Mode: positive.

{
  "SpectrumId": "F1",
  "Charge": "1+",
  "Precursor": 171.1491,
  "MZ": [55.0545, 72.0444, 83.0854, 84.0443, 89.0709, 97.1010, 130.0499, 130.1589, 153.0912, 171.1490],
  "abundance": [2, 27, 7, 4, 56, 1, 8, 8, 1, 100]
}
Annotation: Ion C9H19N2O+, likely [M+H]+ of C9H18N2O; structure open. (p = 0.92). Elutes at 513 s.
Peak formulas, by exact mass: m/z 72.0444 C3H6NO+ (C6H13N lost) | m/z 83.0854 C6H11+ (C3H8N2O lost) | m/z 84.0443 C4H6NO+ (C5H13N lost) | m/z 89.0709 C3H9N2O+ (C6H10 lost) | m/z 171.1490 precursor
Chance of each structure for C9H18N2O [M+H]+: 3-Cyclohexyl-1,1-dimethylurea, CN(C)C(=O)NC1CCCCC1, p=0.14 | none of these, p=0.86

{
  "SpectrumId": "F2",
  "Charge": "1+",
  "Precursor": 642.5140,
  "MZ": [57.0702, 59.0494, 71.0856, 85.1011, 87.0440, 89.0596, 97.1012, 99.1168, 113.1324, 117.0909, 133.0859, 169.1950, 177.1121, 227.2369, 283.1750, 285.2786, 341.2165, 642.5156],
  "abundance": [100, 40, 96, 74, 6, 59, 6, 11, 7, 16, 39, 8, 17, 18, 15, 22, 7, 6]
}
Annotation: Ion C33H72NO10+, likely [M+NH4]+ of C33H68O10; structure open. Likely class: Organooxygen compounds. (p = 0.95). Elutes at 496 s.
Peak formulas, by exact mass: m/z 57.0702 C4H9+ | m/z 59.0494 C3H7O+ | m/z 71.0856 C5H11+ | m/z 85.1011 C6H13+ | m/z 87.0440 C4H7O2+ | m/z 89.0596 C4H9O2+ | m/z 97.1012 C7H13+ | m/z 99.1168 C7H15+ | m/z 113.1324 C8H17+ | m/z 117.0909 C6H13O2+ | m/z 133.0859 C6H13O3+ | m/z 169.1950 C12H25+ | m/z 177.1121 C8H17O4+ | m/z 227.2369 C15H31O+ | m/z 283.1750 C12H27O7+ | m/z 285.2786 C18H37O2+ | m/z 341.2165 C15H33O8+ | m/z 642.5156 precursor
Chance of each structure for C33H68O10 [M+NH4]+: CCCCCCCCCCCCCCCOCCOCCOCCOCCOCCOCCOCCOCCOCCO, p=0.30 | none of these, p=0.70

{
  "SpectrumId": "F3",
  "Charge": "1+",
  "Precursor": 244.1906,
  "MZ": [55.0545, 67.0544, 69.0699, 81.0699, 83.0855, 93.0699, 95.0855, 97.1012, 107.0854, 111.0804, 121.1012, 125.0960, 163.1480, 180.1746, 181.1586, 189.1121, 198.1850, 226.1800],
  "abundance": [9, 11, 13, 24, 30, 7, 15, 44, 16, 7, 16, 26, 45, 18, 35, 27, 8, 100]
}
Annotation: Ion C13H26NO3+, likely [M+H]+ of C13H25NO3; structure open. Likely class: Fatty Acyls. (p = 0.82). Elutes at 518 s.
Peak formulas, by exact mass: m/z 55.0545 C4H7+ (C9H19NO3 lost) | m/z 67.0544 C5H7+ (C8H19NO3 lost) | m/z 69.0699 C5H9+ (C8H17NO3 lost) | m/z 81.0699 C6H9+ (C7H17NO3 lost) | m/z 83.0855 C6H11+ (C7H15NO3 lost) | m/z 93.0699 C7H9+ (C6H17NO3 lost) | m/z 95.0855 C7H11+ (C6H15NO3 lost) | m/z 97.1012 C7H13+ (C6H13NO3 lost) | m/z 107.0854 C8H11+ (C5H15NO3 lost) | m/z 111.0804 C7H11O+ (C6H15NO2 lost) | m/z 121.1012 C9H13+ (C4H13NO3 lost) | m/z 125.0960 C8H13O+ (C5H13NO2 lost) | m/z 163.1480 C12H19+ (CH7NO3 lost) | m/z 180.1746 C12H22N+ (CH2O2 + H2O lost) | m/z 181.1586 C12H21O+ (CH5NO2 lost) | m/z 198.1850 C12H24NO+ (CH2O2 lost) | m/z 226.1800 C13H24NO2+ (H2O lost)
Chance of each structure for C13H25NO3 [M+H]+: 13-amino-13-oxotridecanoic acid, NC(=O)CCCCCCCCCCCC(=O)O (in silico), p=0.14 | none of these, p=0.86

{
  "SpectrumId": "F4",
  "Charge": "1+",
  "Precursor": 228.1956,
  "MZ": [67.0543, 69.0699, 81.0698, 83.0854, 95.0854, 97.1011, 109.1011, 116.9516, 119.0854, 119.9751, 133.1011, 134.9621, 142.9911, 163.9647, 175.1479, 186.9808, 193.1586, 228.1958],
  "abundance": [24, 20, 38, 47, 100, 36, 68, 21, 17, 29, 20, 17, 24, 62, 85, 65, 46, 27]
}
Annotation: The ion is C13H26NO2+. (p = 0.99). Elutes at 568 s.
Peak formulas, by exact mass: m/z 67.0543 C5H7+ (C8H19NO2 lost) | m/z 69.0699 C5H9+ (C8H17NO2 lost) | m/z 81.0698 C6H9+ (C7H17NO2 lost) | m/z 83.0854 C6H11+ (C7H15NO2 lost) | m/z 95.0854 C7H11+ (C6H15NO2 lost) | m/z 97.1011 C7H13+ (C6H13NO2 lost) | m/z 109.1011 C8H13+ (C5H13NO2 lost) | m/z 119.0854 C9H11+ (C4H15NO2 lost) | m/z 133.1011 C10H13+ (C3H13NO2 lost) | m/z 175.1479 C13H19+ (2 H2O + NH3 lost) | m/z 193.1586 C13H21O+ (H2O + NH3 lost) | m/z 228.1958 precursor

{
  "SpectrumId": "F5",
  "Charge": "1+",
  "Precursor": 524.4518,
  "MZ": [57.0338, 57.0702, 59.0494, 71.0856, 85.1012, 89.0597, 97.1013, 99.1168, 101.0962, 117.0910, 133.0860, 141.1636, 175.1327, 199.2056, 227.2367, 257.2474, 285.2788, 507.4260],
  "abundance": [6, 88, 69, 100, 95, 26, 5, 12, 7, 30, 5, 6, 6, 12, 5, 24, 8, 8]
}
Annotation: Ion C28H62NO7+, likely [M+NH4]+ of C28H58O7; structure open. Likely class: Organooxygen compounds. (p = 0.99). Elutes at 519 s.
Peak formulas, by exact mass: m/z 57.0338 C3H5O+ | m/z 57.0702 C4H9+ | m/z 59.0494 C3H7O+ | m/z 71.0856 C5H11+ | m/z 85.1012 C6H13+ | m/z 97.1013 C7H13+ | m/z 99.1168 C7H15+ | m/z 101.0962 C6H13O+ | m/z 117.0910 C6H13O2+ | m/z 141.1636 C10H21+ | m/z 175.1327 C9H19O3+ | m/z 199.2056 C13H27O+ | m/z 227.2367 C15H31O+ | m/z 257.2474 C16H33O2+ | m/z 285.2788 C18H37O2+ | m/z 507.4260 C28H59O7+ (NH3 lost)
Chance of each structure for C28H58O7 [M+NH4]+: CCCCCCCCCCCCOCC(C)OCC(C)OCC(C)OCC(C)OCCOCCO, p=0.12 | CCCCCCCCCCOCC(C)OCC(C)OCC(C)OCC(C)OCC(C)OCC(C)O (in silico), p=0.09 | none of these, p=0.79

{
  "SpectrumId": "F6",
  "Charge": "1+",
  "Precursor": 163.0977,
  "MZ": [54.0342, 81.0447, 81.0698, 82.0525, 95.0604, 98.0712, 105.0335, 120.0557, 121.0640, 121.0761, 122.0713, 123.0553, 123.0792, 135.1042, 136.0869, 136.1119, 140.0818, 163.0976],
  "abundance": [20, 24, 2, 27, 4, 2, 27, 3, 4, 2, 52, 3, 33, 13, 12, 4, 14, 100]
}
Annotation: The ion is C8H11N4+. (p = 1.00). Elutes at 575 s.
Peak formulas, by exact mass: m/z 54.0342 C3H4N+ (C5H7N3 lost) | m/z 81.0447 C4H5N2+ (C4H6N2 lost) | m/z 81.0698 C6H9+ (C2H2N4 lost) | m/z 95.0604 C5H7N2+ (C3H4N2 lost) | m/z 120.0557 C6H6N3+ (C2H5N lost) | m/z 121.0761 C7H9N2+ (CH2N2 lost) | m/z 122.0713 C6H8N3+ (C2H3N lost) | m/z 123.0792 C6H9N3+• | m/z 136.0869 C7H10N3+ (HCN lost) | m/z 163.0976 precursor

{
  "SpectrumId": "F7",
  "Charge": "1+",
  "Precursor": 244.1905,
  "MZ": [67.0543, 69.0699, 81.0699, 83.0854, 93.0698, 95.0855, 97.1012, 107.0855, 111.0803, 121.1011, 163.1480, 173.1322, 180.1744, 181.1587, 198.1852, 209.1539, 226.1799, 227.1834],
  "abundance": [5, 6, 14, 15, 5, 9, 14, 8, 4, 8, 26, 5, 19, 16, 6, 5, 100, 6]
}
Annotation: Ion C13H26NO3+, likely [M+H]+ of C13H25NO3; structure open. Likely class: Fatty Acyls. (p = 0.97). Elutes at 573 s.
Peak formulas, by exact mass: m/z 67.0543 C5H7+ (C8H19NO3 lost) | m/z 69.0699 C5H9+ (C8H17NO3 lost) | m/z 81.0699 C6H9+ (C7H17NO3 lost) | m/z 83.0854 C6H11+ (C7H15NO3 lost) | m/z 93.0698 C7H9+ (C6H17NO3 lost) | m/z 95.0855 C7H11+ (C6H15NO3 lost) | m/z 97.1012 C7H13+ (C6H13NO3 lost) | m/z 107.0855 C8H11+ (C5H15NO3 lost) | m/z 111.0803 C7H11O+ (C6H15NO2 lost) | m/z 121.1011 C9H13+ (C4H13NO3 lost) | m/z 163.1480 C12H19+ (CH7NO3 lost) | m/z 173.1322 C13H17+ (H9NO3 lost) | m/z 180.1744 C12H22N+ (CH2O2 + H2O lost) | m/z 181.1587 C12H21O+ (CH5NO2 lost) | m/z 198.1852 C12H24NO+ (CH2O2 lost) | m/z 209.1539 C13H21O2+ (H2O + NH3 lost) | m/z 226.1799 C13H24NO2+ (H2O lost)
Chance of each structure for C13H25NO3 [M+H]+: 13-amino-13-oxotridecanoic acid, NC(=O)CCCCCCCCCCCC(=O)O (in silico), p=0.21 | none of these, p=0.79

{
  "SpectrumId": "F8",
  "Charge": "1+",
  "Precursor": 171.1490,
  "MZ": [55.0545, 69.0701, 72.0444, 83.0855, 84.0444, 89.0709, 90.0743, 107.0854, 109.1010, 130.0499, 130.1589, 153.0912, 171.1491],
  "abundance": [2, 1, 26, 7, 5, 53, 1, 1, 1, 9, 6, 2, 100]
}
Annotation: Ion C9H19N2O+, likely [M+H]+ of C9H18N2O; structure open. (p = 0.92). Elutes at 503 s.
Peak formulas, by exact mass: m/z 55.0545 C4H7+ (C5H12N2O lost) | m/z 72.0444 C3H6NO+ (C6H13N lost) | m/z 83.0855 C6H11+ (C3H8N2O lost) | m/z 84.0444 C4H6NO+ (C5H13N lost) | m/z 89.0709 C3H9N2O+ (C6H10 lost) | m/z 171.1491 precursor
Chance of each structure for C9H18N2O [M+H]+: 3-Cyclohexyl-1,1-dimethylurea, CN(C)C(=O)NC1CCCCC1, p=0.14 | none of these, p=0.86

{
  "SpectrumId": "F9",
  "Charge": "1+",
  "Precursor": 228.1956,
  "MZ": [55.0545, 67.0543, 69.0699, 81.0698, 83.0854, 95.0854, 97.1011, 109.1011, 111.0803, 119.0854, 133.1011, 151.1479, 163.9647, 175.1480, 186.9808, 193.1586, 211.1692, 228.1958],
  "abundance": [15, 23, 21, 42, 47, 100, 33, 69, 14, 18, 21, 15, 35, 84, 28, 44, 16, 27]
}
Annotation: The ion is C13H26NO2+. (p = 1.00). Elutes at 510 s.
Peak formulas, by exact mass: m/z 55.0545 C4H7+ (C9H19NO2 lost) | m/z 67.0543 C5H7+ (C8H19NO2 lost) | m/z 69.0699 C5H9+ (C8H17NO2 lost) | m/z 81.0698 C6H9+ (C7H17NO2 lost) | m/z 83.0854 C6H11+ (C7H15NO2 lost) | m/z 95.0854 C7H11+ (C6H15NO2 lost) | m/z 97.1011 C7H13+ (C6H13NO2 lost) | m/z 109.1011 C8H13+ (C5H13NO2 lost) | m/z 111.0803 C7H11O+ (C6H15NO lost) | m/z 119.0854 C9H11+ (C4H15NO2 lost) | m/z 133.1011 C10H13+ (C3H13NO2 lost) | m/z 151.1479 C11H19+ (C2H7NO2 lost) | m/z 175.1480 C13H19+ (2 H2O + NH3 lost) | m/z 193.1586 C13H21O+ (H2O + NH3 lost) | m/z 211.1692 C13H23O2+ (NH3 lost) | m/z 228.1958 precursor

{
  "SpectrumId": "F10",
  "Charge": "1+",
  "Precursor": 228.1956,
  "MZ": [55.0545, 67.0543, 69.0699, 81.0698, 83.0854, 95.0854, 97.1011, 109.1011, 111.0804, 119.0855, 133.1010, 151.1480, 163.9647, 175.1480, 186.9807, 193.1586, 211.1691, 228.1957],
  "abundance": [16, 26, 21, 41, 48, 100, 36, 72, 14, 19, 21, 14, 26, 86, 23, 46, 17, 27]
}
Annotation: The ion is C13H26NO2+. Likely class: Fatty Acyls. (p = 1.00). Elutes at 499 s.
Peak formulas, by exact mass: m/z 55.0545 C4H7+ (C9H19NO2 lost) | m/z 67.0543 C5H7+ (C8H19NO2 lost) | m/z 69.0699 C5H9+ (C8H17NO2 lost) | m/z 81.0698 C6H9+ (C7H17NO2 lost) | m/z 83.0854 C6H11+ (C7H15NO2 lost) | m/z 95.0854 C7H11+ (C6H15NO2 lost) | m/z 97.1011 C7H13+ (C6H13NO2 lost) | m/z 109.1011 C8H13+ (C5H13NO2 lost) | m/z 111.0804 C7H11O+ (C6H15NO lost) | m/z 119.0855 C9H11+ (C4H15NO2 lost) | m/z 133.1010 C10H13+ (C3H13NO2 lost) | m/z 151.1480 C11H19+ (C2H7NO2 lost) | m/z 175.1480 C13H19+ (2 H2O + NH3 lost) | m/z 193.1586 C13H21O+ (H2O + NH3 lost) | m/z 211.1691 C13H23O2+ (NH3 lost) | m/z 228.1957 precursor

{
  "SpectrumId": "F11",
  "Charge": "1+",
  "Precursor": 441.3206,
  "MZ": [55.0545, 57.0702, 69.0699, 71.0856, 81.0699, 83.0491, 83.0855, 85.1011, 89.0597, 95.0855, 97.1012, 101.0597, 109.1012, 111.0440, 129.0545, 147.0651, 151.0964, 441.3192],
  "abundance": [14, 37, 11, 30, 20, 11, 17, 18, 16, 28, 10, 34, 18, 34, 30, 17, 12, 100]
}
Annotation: Level 4: C25H44O6 | [M+H]+. Elutes at 494 s.
Peak formulas, by exact mass: m/z 55.0545 C4H7+ | m/z 57.0702 C4H9+ | m/z 69.0699 C5H9+ | m/z 71.0856 C5H11+ | m/z 81.0699 C6H9+ | m/z 83.0491 C5H7O+ | m/z 83.0855 C6H11+ | m/z 85.1011 C6H13+ | m/z 95.0855 C7H11+ | m/z 97.1012 C7H13+ | m/z 101.0597 C5H9O2+ | m/z 109.1012 C8H13+ | m/z 111.0440 C6H7O2+ | m/z 129.0545 C6H9O3+ | m/z 147.0651 C6H11O4+ | m/z 151.0964 C6H15O4+ | m/z 441.3192 precursor

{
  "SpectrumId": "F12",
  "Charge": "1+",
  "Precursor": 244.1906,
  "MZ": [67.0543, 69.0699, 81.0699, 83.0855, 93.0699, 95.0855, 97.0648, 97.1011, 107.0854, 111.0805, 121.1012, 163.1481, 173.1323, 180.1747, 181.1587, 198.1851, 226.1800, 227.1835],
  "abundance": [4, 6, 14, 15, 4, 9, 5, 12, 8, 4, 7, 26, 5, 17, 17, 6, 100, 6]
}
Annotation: Ion C13H26NO3+, likely [M+H]+ of C13H25NO3; structure open. Likely class: Fatty Acyls. (p = 0.97). Elutes at 563 s.
Peak formulas, by exact mass: m/z 67.0543 C5H7+ (C8H19NO3 lost) | m/z 69.0699 C5H9+ (C8H17NO3 lost) | m/z 81.0699 C6H9+ (C7H17NO3 lost) | m/z 83.0855 C6H11+ (C7H15NO3 lost) | m/z 93.0699 C7H9+ (C6H17NO3 lost) | m/z 95.0855 C7H11+ (C6H15NO3 lost) | m/z 97.0648 C6H9O+ (C7H17NO2 lost) | m/z 97.1011 C7H13+ (C6H13NO3 lost) | m/z 107.0854 C8H11+ (C5H15NO3 lost) | m/z 121.1012 C9H13+ (C4H13NO3 lost) | m/z 163.1481 C12H19+ (CH7NO3 lost) | m/z 173.1323 C13H17+ (H9NO3 lost) | m/z 180.1747 C12H22N+ (CH2O2 + H2O lost) | m/z 181.1587 C12H21O+ (CH5NO2 lost) | m/z 198.1851 C12H24NO+ (CH2O2 lost) | m/z 226.1800 C13H24NO2+ (H2O lost)
Chance of each structure for C13H25NO3 [M+H]+: 13-amino-13-oxotridecanoic acid, NC(=O)CCCCCCCCCCCC(=O)O (in silico), p=0.21 | none of these, p=0.79

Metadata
MS platform: Q Exactive
Study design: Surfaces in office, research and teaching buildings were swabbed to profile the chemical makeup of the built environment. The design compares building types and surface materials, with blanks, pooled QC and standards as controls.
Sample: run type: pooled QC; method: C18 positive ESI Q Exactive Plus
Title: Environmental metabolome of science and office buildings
